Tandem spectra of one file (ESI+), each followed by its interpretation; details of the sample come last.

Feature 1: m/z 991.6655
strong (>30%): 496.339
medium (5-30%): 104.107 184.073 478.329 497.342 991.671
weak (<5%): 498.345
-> Composition C48H101N2O14P2+; not identified further. Likely class: Glycerophospholipids. Confidence 0.98. RT = 7.3 min.
Peak assignments: 104.107 C5H14NO+ | 184.073 C5H15NO4P+ | 991.671 C48H101N2O14P2+ (precursor)

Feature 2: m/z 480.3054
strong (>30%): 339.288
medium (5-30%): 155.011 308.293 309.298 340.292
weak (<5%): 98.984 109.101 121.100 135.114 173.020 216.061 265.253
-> [M+H]+ of LPE 18:1, C23H46NO7P (rule-based lipid annotation). The chain is known only by its carbons and double bonds. RT = 7.4 min.
Peak assignments: 308.293 C20H38NO+ | 339.288 C21H39O3+

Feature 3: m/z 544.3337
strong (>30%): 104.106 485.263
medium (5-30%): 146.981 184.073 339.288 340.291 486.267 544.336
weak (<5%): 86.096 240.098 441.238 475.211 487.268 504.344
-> Tentative: LPC 18:1 (C26H52NO7P, [M+Na]+). Belongs to lysophosphatidylcholine. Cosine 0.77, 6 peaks. RT = 7.7 min.
Peak assignments: 86.096 C5H12N+ | 104.106 C5H14NO+ | 146.981 C2H5NaO4P+ | 339.288 C21H39O3+ | 485.263 C23H43NaO7P+ | 544.336 C26H52NNaO7P+ (precursor)

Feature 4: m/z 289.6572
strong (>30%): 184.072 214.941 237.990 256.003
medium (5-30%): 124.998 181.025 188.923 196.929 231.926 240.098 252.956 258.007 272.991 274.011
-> No confident match or formula. RT = 7.7 min

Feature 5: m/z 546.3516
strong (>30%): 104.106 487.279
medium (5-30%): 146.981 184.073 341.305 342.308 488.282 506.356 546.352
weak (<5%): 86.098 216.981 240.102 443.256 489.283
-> C26H54NO7P, [M+Na]+: LPC 18:0 or an isomer (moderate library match). The spectrum gives chain length, not branching or attachment site. Compound class: lysophosphatidylcholine. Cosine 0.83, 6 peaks. RT = 8.7 min.
Peak assignments: 104.106 C5H14NO+ | 146.981 C2H5NaO4P+ | 341.305 C21H41O3+ | 487.279 C23H45NaO7P+ | 546.352 C26H54NNaO7P+ (precursor)

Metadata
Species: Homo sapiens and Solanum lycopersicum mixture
MS platform: maXis
Preparation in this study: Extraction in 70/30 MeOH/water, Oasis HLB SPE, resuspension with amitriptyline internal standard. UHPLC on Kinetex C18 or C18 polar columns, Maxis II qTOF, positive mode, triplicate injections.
This injection: extract: 70/30 methanol/water, SPE Oasis HLB; material: mixture of human serum (NIST SRM 1950), human fecal extracts and tomato seedling extract; serum percent: 100
Study: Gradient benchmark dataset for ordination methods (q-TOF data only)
